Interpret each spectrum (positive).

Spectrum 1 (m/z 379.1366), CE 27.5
faint (below 5%):
348.117 / 308.085 / 201.053 [C10H10NaO3+ loss of C7H14O5] / 185.042 [C6H10NaO5+ loss of C11H14O3] / 95.086 [C7H11+]
moderate (5-25%):
217.084 [C11H14NaO3+ loss of C6H10O5] / 216.076 [C11H13NaO3+•]
intense (above 25% of base peak):
379.136 [C17H24NaO8+ (precursor)]
-> C17H24NaO8+; most likely C17H24O8 as [M+Na]+. No structure assigned. Likely class: Organooxygen compounds. (p = 0.99).
Candidates for C17H24O8 [M+Na]+, with the chance of each: Acantrifoside E, CC=Cc1cc(OC)c(OC2OC(CO)C(O)C(O)C2O)c(OC)c1: 44% | none of these: 56%

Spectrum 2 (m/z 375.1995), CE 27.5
faint (below 5%):
145.050 / 119.086 [C9H11+] / 97.029 [C5H5O2+]
moderate (5-25%):
213.185 / 195.174 / 137.060 [C8H9O2+] / 135.117 [C10H15+] / 127.039 / 123.117 [C9H15+] / 121.102 [C9H13+] / 109.102 [C8H13+] / 107.086 [C8H11+] / 105.071 [C8H9+] / 95.086 [C7H11+] / 93.071 [C7H9+] / 91.055 [C7H7+] / 85.065 [C5H9O+] / 81.071 [C6H9+] / 81.034 [C5H5O+] / 79.055 [C6H7+] / 71.050 [C4H7O+] / 69.071 [C5H9+] / 69.034 [C4H5O+] / 67.055 [C5H7+] / 57.071 [C4H9+] / 55.055 [C4H7+]
intense (above 25% of base peak):
375.199 [C18H31O8+ (precursor)] / 85.029 [C4H5O2+]
-> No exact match. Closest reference: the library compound, CC(O)C=CC1C(C)C(OC2OC(CO)C(O)C(O)C2O)C(O)CC1(C)C ([M+H]+ 391.2326), shifted by -16.0313 (-CH4). Formula C18H30O8, [M+H]+. The formula is firmer than the structure.

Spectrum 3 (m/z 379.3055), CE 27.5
moderate (5-25%):
325.275 [C20H37O3+ loss of 3 H2O] / 311.117 / 307.263 [C20H35O2+ loss of H8O4] / 295.263 [C19H35O2+ loss of CH8O4] / 281.106 / 189.148 [C10H21O3+ loss of C10H22O3] / 149.133 [C11H17+] / 137.133 [C10H17+] / 135.117 [C10H15+] / 121.102 [C9H13+] / 111.081 [C7H11O+] / 105.070 [C8H9+] / 98.976 / 91.055 [C7H7+] / 85.065 [C5H9O+] / 83.086 [C6H11+] / 79.055 [C6H7+] / 71.050 [C4H7O+] / 56.966 / 55.055 [C4H7+]
intense (above 25% of base peak):
123.117 [C9H15+] / 109.102 [C8H13+] / 107.086 [C8H11+] / 95.086 [C7H11+] / 93.070 [C7H9+] / 81.071 [C6H9+] / 69.071 [C5H9+] / 67.055 [C5H7+]
-> C20H43O6+; most likely C20H42O6 as [M+H]+. No structure assigned. (p = 0.92).

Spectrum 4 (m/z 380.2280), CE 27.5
moderate (5-25%):
313.083 / 285.087 / 283.086 / 267.076 / 158.997 / 147.117 [C11H15+] / 137.096 [C9H13O+] / 135.117 [C10H15+] / 121.101 [C9H13+] / 111.081 [C7H11O+] / 107.050 [C7H7O+] / 105.070 [C8H9+] / 98.976 / 97.065 [C6H9O+] / 97.029 [C5H5O2+] / 95.086 [C7H11+] / 91.055 [C7H7+] / 85.065 [C5H9O+] / 79.055 [C6H7+] / 67.055 [C5H7+]
intense (above 25% of base peak):
331.093 / 183.138 [C11H19O2+ loss of C6H15NO6] / 165.128 [C11H17O+] / 107.086 [C8H11+] / 93.070 [C7H9+] / 85.029 [C4H5O2+] / 81.071 [C6H9+] / 71.050 [C4H7O+]
-> C17H34NO8+; most likely C17H30O8 as [M+NH4]+. No structure assigned. (p = 0.92).

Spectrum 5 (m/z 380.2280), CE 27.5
moderate (5-25%):
214.086 / 174.055 / 137.096 / 135.117 [C10H15+] / 123.081 [C8H11O+] / 109.065 [C7H9O+] / 105.070 [C8H9+] / 98.976 / 97.065 [C6H9O+] / 97.029 [C5H5O2+] / 95.086 [C7H11+] / 93.070 [C7H9+] / 91.055 [C7H7+] / 85.066 / 85.029 [C4H5O2+] / 83.086 [C6H11+] / 81.071 [C6H9+] / 79.055 [C6H7+] / 67.055 [C5H7+] / 61.029 [C2H5O2+]
intense (above 25% of base peak):
201.149 [C11H21O3+ loss of C6H13NO5] / 183.138 [C11H19O2+ loss of C6H15NO6] / 165.128 [C11H17O+] / 147.117 [C11H15+] / 125.096 [C8H13O+] / 123.117 [C9H15+] / 121.101 [C9H13+] / 107.086 [C8H11+]
-> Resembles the [M+NH4]+ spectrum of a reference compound (CC(=O)CCC1=C(C)C(OC2OC(CO)C(O)C(O)C2O)C(O)CC1(C)C, m/z 406.2435); the precursor differs by -C2H2. So [M+NH4]+ of C17H30O8. Likely change: C2H2 fewer. The link is tentative.

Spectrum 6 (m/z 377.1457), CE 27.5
faint (below 5%):
359.135 [C17H19N4O5+ loss of H2O] / 200.082 [C11H10N3O+ loss of C6H11NO5] / 137.060 / 99.045 [C5H7O2+] / 81.034 [C5H5O+] / 71.050 [C4H7O+] / 61.029 [C2H5O2+]
moderate (5-25%):
216.077 [C11H10N3O2+ loss of C6H11NO4] / 198.066 [C11H8N3O+ loss of C6H13NO5] / 69.034 [C4H5O+] / 57.034 [C3H5O+]
intense (above 25% of base peak):
377.146 [C17H21N4O6+ (precursor)] / 243.088 / 172.087 [C10H10N3+]
-> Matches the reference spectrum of Riboflavin. Formula C17H20N4O6, ion [M+H]+, structure Cc1cc2nc3c(=O)[nH]c(=O)nc-3n(CC(O)C(O)C(O)CO)c2cc1C. Belongs to Pteridines and derivatives.

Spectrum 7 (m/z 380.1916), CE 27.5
faint (below 5%):
121.065 [C8H9O+] / 101.024 [C4H5O3+] / 83.050 [C5H7O+] / 55.019 [C3H3O+]
moderate (5-25%):
362.254 / 147.080 [C10H11O+] / 119.086 [C9H11+] / 115.039 [C5H7O3+] / 109.102 [C8H13+] / 105.070 [C8H9+] / 99.045 [C5H7O2+] / 95.086 [C7H11+] / 95.050 [C6H7O+] / 93.071 [C7H9+] / 91.055 [C7H7+] / 87.045 [C4H7O2+] / 85.065 [C5H9O+] / 85.029 [C4H5O2+] / 67.055 [C5H7+] / 60.045
intense (above 25% of base peak):
201.112 [C10H17O4+ loss of C6H13NO5] / 183.102 [C10H15O3+ loss of C6H15NO6] / 165.091 [C10H13O2+] / 137.096 [C9H13O+] / 123.081 [C8H11O+] / 113.060 [C6H9O2+] / 71.050 [C4H7O+]
-> Composition C16H30NO9+; not identified further. (p = 1.00).

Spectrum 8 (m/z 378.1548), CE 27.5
moderate (5-25%):
272.113 [C12H18NO6+ loss of C7H6O] / 216.102 [C13H14NO2+ loss of C6H10O5] / 85.029 [C4H5O2+]
intense (above 25% of base peak):
110.060 [C6H8NO+] / 107.050 [C7H7O+]
-> Composition C19H24NO7+; not identified further. (p = 1.00).

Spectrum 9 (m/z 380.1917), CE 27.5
faint (below 5%):
183.102 [C10H15O3+ loss of C6H15NO6] / 81.071 [C6H9+]
moderate (5-25%):
151.076 [C9H11O2+] / 123.081 [C8H11O+] / 105.070 [C8H9+] / 95.086 [C7H11+] / 85.029 [C4H5O2+]
intense (above 25% of base peak):
201.112 [C10H17O4+ loss of C6H13NO5] / 169.086 [C9H13O3+] / 127.039 [C6H7O3+] / 109.029 [C6H5O2+]
-> C16H30NO9+; most likely C16H26O9 as [M+NH4]+. No structure assigned. (p = 1.00).

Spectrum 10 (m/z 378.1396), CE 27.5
faint (below 5%):
166.051 [C8H8NO3+] / 137.060 [C8H9O2+] / 125.024 [C6H5O3+]
moderate (5-25%):
181.050 [C9H9O4+ loss of C6H15NO6] / 180.087 [C6H14NO5+ loss of C9H10O5] / 145.049 [C6H9O4+] / 127.039 [C6H7O3+] / 123.044 [C7H7O2+] / 107.050 [C7H7O+] / 98.976 / 97.029 [C5H5O2+] / 81.034 [C5H5O+] / 69.034 [C4H5O+] / 53.039 [C4H5+]
intense (above 25% of base peak):
199.060 [C9H11O5+ loss of C6H13NO5] / 155.070 [C8H11O3+] / 140.047 [C7H8O3+•] / 95.050 [C6H7O+] / 85.029 [C4H5O2+]
-> C15H24NO10+; most likely C15H20O10 as [M+NH4]+. No structure assigned. Likely class: Tannins. (p = 0.99).
Candidates for C15H20O10 [M+NH4]+, with the chance of each: Benzoic acid + 1O, 2MeO, O-Hex, COc1cc(C(=O)OC2OC(CO)C(O)C(O)C2O)cc(OC)c1O: 19% | Glucosyringic acid, COc1cc(C(=O)O)cc(OC)c1OC1OC(CO)C(O)C(O)C1O: 15% | none of these: 66%

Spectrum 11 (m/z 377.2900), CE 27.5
moderate (5-25%):
323.259 [C20H35O3+ loss of 3 H2O] / 149.132 [C11H17+] / 147.117 [C11H15+] / 137.133 [C10H17+] / 133.102 [C10H13+] / 119.086 [C9H11+] / 111.080 [C7H11O+] / 107.049 [C7H7O+] / 95.050 [C6H7O+] / 91.055 [C7H7+] / 85.065 [C5H9O+] / 83.086 [C6H11+] / 83.050 [C5H7O+] / 71.050 [C4H7O+] / 55.055 [C4H7+]
intense (above 25% of base peak):
135.117 [C10H15+] / 123.117 [C9H15+] / 121.102 [C9H13+] / 110.060 / 109.102 [C8H13+] / 107.086 [C8H11+] / 105.070 [C8H9+] / 95.086 [C7H11+] / 93.071 [C7H9+] / 81.071 [C6H9+] / 79.055 [C6H7+] / 69.071 [C5H9+] / 67.055 [C5H7+]
-> C20H41O6+; most likely C20H40O6 as [M+H]+. No structure assigned. (p = 0.91).

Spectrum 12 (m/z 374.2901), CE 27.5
moderate (5-25%):
267.090 / 195.139 [C12H19O2+ loss of C8H21NO3] / 149.132 [C11H17+] / 138.063 / 133.101 [C10H13+] / 121.101 [C9H13+] / 108.053 / 105.070 [C8H9+] / 79.055 [C6H7+]
intense (above 25% of base peak):
321.242 [C20H33O3+ loss of 2 H2O + NH3] / 303.232 [C20H31O2+ loss of H9NO3] / 285.101 / 275.237 [C19H31O+ loss of CH9NO4] / 137.060 [C8H9O2+] / 135.117 [C10H15+] / 123.117 [C9H15+] / 109.101 [C8H13+] / 107.086 [C8H11+] / 107.049 [C7H7O+] / 97.101 [C7H13+] / 95.086 [C7H11+] / 93.070 [C7H9+] / 91.055 [C7H7+] / 81.071 [C6H9+] / 69.071 [C5H9+] / 67.055 [C5H7+] / 56.965 / 55.055 [C4H7+]
-> C20H40NO5+; most likely C20H36O5 as [M+NH4]+. No structure assigned. (p = 1.00).
Candidates for C20H36O5 [M+NH4]+, with the chance of each: PGF1alpha (LMFA03010137), CCCCCC(O)C=CC1C(O)CC(O)C1CCCCCCC(=O)O: 15% | none of these: 85%

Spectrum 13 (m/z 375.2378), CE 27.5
moderate (5-25%):
375.238 [C19H35O7+ (precursor)] / 153.128 [C10H17O+] / 147.044 [C9H7O2+] / 145.050 [C6H9O4+] / 137.133 [C10H17+] / 135.117 [C10H15+] / 127.039 [C6H7O3+] / 123.117 [C9H15+] / 109.102 [C8H13+] / 107.086 [C8H11+] / 99.081 [C6H11O+] / 93.070 [C7H9+] / 81.034 [C5H5O+] / 71.050 [C4H7O+] / 67.055 [C5H7+] / 61.029 [C2H5O2+] / 55.055 [C4H7+]
intense (above 25% of base peak):
213.185 [C13H25O2+ loss of C6H10O5] / 195.175 [C13H23O+ loss of C6H12O6] / 177.164 [C13H21+ loss of C6H14O7] / 121.101 [C9H13+] / 97.029 [C5H5O2+] / 95.086 [C7H11+] / 85.065 [C5H9O+] / 85.029 [C4H5O2+] / 81.071 [C6H9+] / 69.071 [C5H9+] / 69.034 [C4H5O+]
-> Composition C19H35O7+; not identified further. (p = 1.00).

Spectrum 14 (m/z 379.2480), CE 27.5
moderate (5-25%):
361.236 / 165.055 [C9H9O3+] / 161.133 [C12H17+] / 155.034 [C7H7O4+] / 153.127 [C10H17O+] / 153.018 [C7H5O4+] / 137.060 [C8H9O2+] / 123.117 [C9H15+] / 121.101 [C9H13+] / 111.117 [C8H15+] / 107.086 [C8H11+] / 93.070 [C7H9+] / 79.055 [C6H7+] / 57.071 [C4H9+]
intense (above 25% of base peak):
235.206 [C16H27O+ loss of C6H8O4] / 217.195 [C16H25+ loss of C6H10O5] / 139.039 [C7H7O3+] / 135.117 [C10H15+] / 127.039 [C6H7O3+] / 123.044 [C7H7O2+] / 109.102 [C8H13+] / 97.102 [C7H13+] / 95.086 [C7H11+] / 83.086 [C6H11+] / 81.071 [C6H9+] / 69.071 [C5H9+] / 67.055 [C5H7+] / 55.055 [C4H7+]
-> Composition C22H35O5+; not identified further. (p = 1.00).

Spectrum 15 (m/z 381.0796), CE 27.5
faint (below 5%):
219.027 [C9H8NaO5+ loss of C6H10O5] / 201.016 [C9H6NaO4+ loss of C6H12O6] / 69.900
intense (above 25% of base peak):
381.080 [C15H18NaO10+ (precursor)]
-> Composition C15H18NaO10+; not identified further. (p = 0.93).

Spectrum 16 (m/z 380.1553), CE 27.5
moderate (5-25%):
362.254 / 183.138 [C11H19O2+ loss of C4H7NO8] / 147.117 [C11H15+] / 121.101 [C9H13+] / 109.065 [C7H9O+] / 98.976 / 85.029 [C4H5O2+] / 81.071 [C6H9+] / 60.045
intense (above 25% of base peak):
183.065 [C9H11O4+ loss of C6H15NO6] / 137.060 [C8H9O2+]
-> C15H26NO10+; most likely C15H22O10 as [M+NH4]+. No structure assigned. (p = 0.94).
Candidates for C15H22O10 [M+NH4]+, with the chance of each: Antirrhinoside, CC12OC1C(O)C1(O)C=COC(OC3OC(CO)C(O)C(O)C3O)C12: 7% | catalpol, OCC1OC(OC2OC=CC3C(O)C4OC4(CO)C23)C(O)C(O)C1O: 5% | none of these: 88%

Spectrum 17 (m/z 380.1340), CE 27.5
faint (below 5%):
109.029 [C6H5O2+] / 81.034 [C5H5O+] / 69.034 [C4H5O+]
moderate (5-25%):
380.134 [C18H22NO8+ (precursor)] / 318.098 [C16H16NO6+ loss of C2H6O2] / 128.050 [C9H6N+] / 127.039 [C6H7O3+] / 97.029 [C5H5O2+] / 85.029 [C4H5O2+]
intense (above 25% of base peak):
300.087 [C16H14NO5+ loss of C2H8O3] / 174.055 [C10H8NO2+] / 146.060 [C9H8NO+]
-> Ion formula probably C18H22NO8+. (p = 0.79).

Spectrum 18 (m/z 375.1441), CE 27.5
faint (below 5%):
285.113 [C17H17O4+ loss of C3H6O3] / 175.075 [C11H11O2+] / 138.062 / 107.050 [C7H7O+]
moderate (5-25%):
309.113 [C19H17O4+ loss of CH6O3] / 167.071 [C9H11O3+] / 161.060 [C10H9O2+] / 122.037
intense (above 25% of base peak):
137.060 [C8H9O2+]
-> Composition C20H23O7+; not identified further. (p = 0.99).
Candidates for C20H22O7 [M+H]+, with the chance of each: Nortrachelogenin, COc1cc(CC2COC(=O)C2(O)Cc2ccc(O)c(OC)c2)ccc1O: 6% | COc1cc(C2OCC3(OC3c3ccc(O)c(OC)c3)C2CO)ccc1O: 4% | none of these: 90%

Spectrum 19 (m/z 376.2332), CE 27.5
moderate (5-25%):
237.149 / 133.101 [C10H13+] / 109.102 [C8H13+] / 109.065 [C7H9O+] / 107.050 [C7H7O+] / 83.050 [C5H7O+] / 70.936 / 69.034 [C4H5O+] / 58.042
intense (above 25% of base peak):
223.132 / 189.112 [C9H17O4+ loss of C9H17NO3] / 125.096 [C8H13O+] / 107.086 [C8H11+] / 105.070 [C8H9+] / 97.102 [C7H13+] / 95.086 [C7H11+] / 95.050 [C6H7O+] / 93.070 [C7H9+] / 91.055 [C7H7+] / 83.086 [C6H11+] / 81.071 [C6H9+] / 81.034 [C5H5O+] / 79.055 [C6H7+] / 75.045 [C3H7O2+] / 69.071 [C5H9+] / 67.055 [C5H7+] / 57.034 [C3H5O+] / 55.055 [C4H7+]
-> Ion formula probably C18H34NO7+. (p = 0.50).

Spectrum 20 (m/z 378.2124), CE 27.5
faint (below 5%):
57.071 [C4H9+]
moderate (5-25%):
163.112 [C11H15O+] / 145.101 [C11H13+] / 135.117 [C10H15+] / 135.080 [C9H11O+] / 125.060 [C7H9O2+] / 107.086 [C8H11+] / 95.086 [C7H11+] / 93.070 [C7H9+] / 55.055 [C4H7+]
intense (above 25% of base peak):
199.133 [C11H19O3+ loss of C6H13NO5] / 181.122 [C11H17O2+ loss of C6H15NO6] / 111.044 [C6H7O2+]
-> C17H32NO8+; most likely C17H28O8 as [M+NH4]+. No structure assigned. (p = 0.98).

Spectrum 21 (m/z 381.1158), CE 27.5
faint (below 5%):
363.163 / 229.108 [C11H17O5+ loss of C5H5NaO4] / 219.063 [C10H12NaO4+ loss of C6H10O5] / 185.043 [C6H10NaO5+ loss of C10H12O4] / 145.050 [C6H9O4+] / 127.039 [C6H7O3+] / 121.029 [C7H5O2+] / 119.085 [C9H11+] / 117.055 [C5H9O3+] / 109.028 [C6H5O2+] / 99.044 [C5H7O2+] / 98.976 / 97.029 [C5H5O2+] / 85.066 [C5H9O+] / 85.029 [C4H5O2+] / 81.034 [C5H5O+] / 71.050 [C4H7O+] / 69.034 [C4H5O+] / 57.034 [C3H5O+]
moderate (5-25%):
57.071 [C4H9+]
intense (above 25% of base peak):
381.115 [C16H22NaO9+ (precursor)]
-> C16H22NaO9+; most likely C16H22O9 as [M+Na]+. No structure assigned. (p = 0.97).

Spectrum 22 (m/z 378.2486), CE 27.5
faint (below 5%):
181.123 / 120.081 / 106.029 / 98.976 / 95.086 [C7H11+] / 79.055 [C6H7+] / 72.082
moderate (5-25%):
135.117 [C10H15+] / 124.039 / 107.086 [C8H11+] / 93.071 [C7H9+] / 85.029 [C4H5O2+] / 81.071 [C6H9+] / 81.034 / 71.050 [C4H7O+]
intense (above 25% of base peak):
153.128 [C10H17O+]
-> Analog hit: 2-(hydroxymethyl)-6-(6-hydroxy-6-methyl-3-propan-2-ylcyclohex-3-en-1-yl)oxyoxane-3,4,5-triol | CC(C)C1=CCC(C)(O)C(OC2OC(CO)C(O)C(O)C2O)C1 | [M+NH4]+ | delta +28.0313 | +C2H4. Ion C18H36NO7+, neutral C18H32O7. The formula is firmer than the structure. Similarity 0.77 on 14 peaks.

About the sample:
Species named by the depositors: Salix chienii
MS platform: Q Exactive
Dataset: Reference metabolome of Salix chienii, several tissues, redundant spectra removed
